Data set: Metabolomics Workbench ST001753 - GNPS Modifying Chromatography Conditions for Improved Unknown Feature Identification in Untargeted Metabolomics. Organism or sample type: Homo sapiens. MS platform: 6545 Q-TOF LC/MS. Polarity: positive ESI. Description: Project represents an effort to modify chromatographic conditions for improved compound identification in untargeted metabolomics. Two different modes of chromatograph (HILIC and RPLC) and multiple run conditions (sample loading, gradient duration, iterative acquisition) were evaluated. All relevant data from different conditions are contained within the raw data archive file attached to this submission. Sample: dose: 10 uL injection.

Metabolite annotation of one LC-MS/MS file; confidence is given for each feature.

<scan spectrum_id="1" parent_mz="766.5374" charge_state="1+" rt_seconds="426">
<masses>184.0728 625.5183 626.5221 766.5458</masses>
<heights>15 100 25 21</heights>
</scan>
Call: Ion formula C43H77NO8P+; adduct and structure open. Class: Glycerophospholipids.
Assigned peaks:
  m/z 184.0728 C5H15NO4P+
  m/z 625.5183 C41H69O4+
  m/z 766.5458 C43H77NO8P+ precursor

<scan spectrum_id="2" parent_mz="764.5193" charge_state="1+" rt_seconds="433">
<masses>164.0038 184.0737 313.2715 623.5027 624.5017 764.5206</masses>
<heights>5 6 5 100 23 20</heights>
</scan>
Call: Precursor ion composition C43H75NO8P+; no structure assigned.
Assigned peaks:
  m/z 184.0737 C5H15NO4P+
  m/z 623.5027 C41H67O4+
  m/z 764.5206 C43H75NO8P+ precursor

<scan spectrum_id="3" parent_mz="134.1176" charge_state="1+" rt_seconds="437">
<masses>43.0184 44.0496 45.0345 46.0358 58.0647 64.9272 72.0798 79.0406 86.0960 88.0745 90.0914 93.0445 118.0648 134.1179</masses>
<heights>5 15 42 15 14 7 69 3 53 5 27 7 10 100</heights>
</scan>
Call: Ion formula C6H16NO2+; adduct and structure open. Class: Organonitrogen compounds.
Possible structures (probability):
  0.25 bis(2-hydroxyethyl)-dimethylazanium, C[N+](C)(CCO)CCO as [M]+
  0.11 diethyl-hydroxy-(2-hydroxyethyl)azanium, CC[N+](O)(CC)CCO as [M]+
  0.04 Ethyl diethanolamine, CCN(CCO)CCO as [M]+
  0.60 none of these
Assigned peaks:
  m/z 43.0184 C2H3O+
  m/z 44.0496 C2H6N+
  m/z 58.0647 C3H8N+
  m/z 72.0798 C4H10N+
  m/z 86.0960 C5H12N+
  m/z 90.0914 C4H12NO+
  m/z 134.1179 C6H16NO2+ precursor

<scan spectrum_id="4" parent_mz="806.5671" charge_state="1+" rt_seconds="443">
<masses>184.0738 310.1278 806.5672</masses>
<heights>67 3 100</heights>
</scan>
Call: Likely formula C46H80NO8P ([M+H]+, ion C46H81NO8P+). Class: Glycerophospholipids.
Assigned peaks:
  m/z 184.0738 C5H15NO4P+
  m/z 806.5672 C46H81NO8P+ precursor

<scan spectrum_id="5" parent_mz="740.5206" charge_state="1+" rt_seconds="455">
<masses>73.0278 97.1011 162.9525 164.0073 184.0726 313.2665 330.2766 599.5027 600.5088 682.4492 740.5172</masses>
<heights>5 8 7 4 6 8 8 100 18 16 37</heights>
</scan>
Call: Ion formula C41H75NO8P+; adduct and structure open. Class: Glycerophospholipids.
Assigned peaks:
  m/z 73.0278 C3H5O2+
  m/z 97.1011 C7H13+
  m/z 184.0726 C5H15NO4P+
  m/z 599.5027 C39H67O4+
  m/z 740.5172 C41H75NO8P+ precursor

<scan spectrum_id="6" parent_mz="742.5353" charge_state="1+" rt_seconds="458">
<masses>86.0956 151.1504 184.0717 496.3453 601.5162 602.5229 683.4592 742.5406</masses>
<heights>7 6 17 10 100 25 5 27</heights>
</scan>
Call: Ion formula C41H77NO8P+; adduct and structure open. Class: Glycerophospholipids.
Assigned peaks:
  m/z 86.0956 C5H12N+
  m/z 601.5162 C39H69O4+
  m/z 602.5229 C35H73NO4P+
  m/z 742.5406 C41H77NO8P+ precursor

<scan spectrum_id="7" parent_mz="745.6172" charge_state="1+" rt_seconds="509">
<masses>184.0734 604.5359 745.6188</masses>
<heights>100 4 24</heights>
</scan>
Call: [M+H]+ of SM 37:1;O2, C42H85N2O6P (rule-based lipid annotation).
Assigned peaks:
  m/z 184.0734 C5H15NO4P+
  m/z 745.6188 C42H86N2O6P+ precursor

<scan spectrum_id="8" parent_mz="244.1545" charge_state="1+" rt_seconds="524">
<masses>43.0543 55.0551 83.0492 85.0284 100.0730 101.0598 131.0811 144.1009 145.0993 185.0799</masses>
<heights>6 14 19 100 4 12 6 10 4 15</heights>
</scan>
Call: Lipid: CAR 5:1 (C12H21NO4, [M+H]+).
Assigned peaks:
  m/z 43.0543 C3H7+
  m/z 55.0551 C4H7+
  m/z 83.0492 C5H7O+
  m/z 85.0284 C4H5O2+
  m/z 101.0598 C5H9O2+
  m/z 144.1009 C7H14NO2+
  m/z 185.0799 C9H13O4+

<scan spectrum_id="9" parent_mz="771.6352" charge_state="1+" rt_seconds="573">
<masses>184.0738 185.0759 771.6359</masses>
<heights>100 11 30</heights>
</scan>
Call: Fragments are those of a sphingomyelin. Mass fits SM 39:2;O2, C44H87N2O6P, as [M+H]+.
Assigned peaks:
  m/z 184.0738 C5H15NO4P+
  m/z 771.6359 C44H88N2O6P+ precursor

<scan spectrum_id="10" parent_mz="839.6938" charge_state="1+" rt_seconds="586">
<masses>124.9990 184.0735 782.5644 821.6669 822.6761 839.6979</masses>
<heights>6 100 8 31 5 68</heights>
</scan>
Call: Level 3: SM 44:3;O2 | C49H95N2O6P | [M+H]+.
Assigned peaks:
  m/z 124.9990 C2H6O4P+
  m/z 184.0735 C5H15NO4P+
  m/z 821.6669 C49H92NO6P+•
  m/z 822.6761 C49H93NO6P+
  m/z 839.6979 C49H96N2O6P+ precursor

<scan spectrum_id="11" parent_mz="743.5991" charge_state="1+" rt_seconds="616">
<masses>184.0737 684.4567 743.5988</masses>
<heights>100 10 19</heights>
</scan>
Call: [M+H]+ of SM 37:2;O2, C42H83N2O6P.
Assigned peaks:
  m/z 184.0737 C5H15NO4P+
  m/z 743.5988 C42H84N2O6P+ precursor

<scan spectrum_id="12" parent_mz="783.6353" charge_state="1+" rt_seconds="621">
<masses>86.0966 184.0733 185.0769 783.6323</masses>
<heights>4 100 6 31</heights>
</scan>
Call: Likely formula C45H87N2O6P ([M+H]+, ion C45H88N2O6P+). Class: Sphingolipids.
Assigned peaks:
  m/z 86.0966 C5H12N+
  m/z 184.0733 C5H15NO4P+
  m/z 783.6323 C45H88N2O6P+ precursor
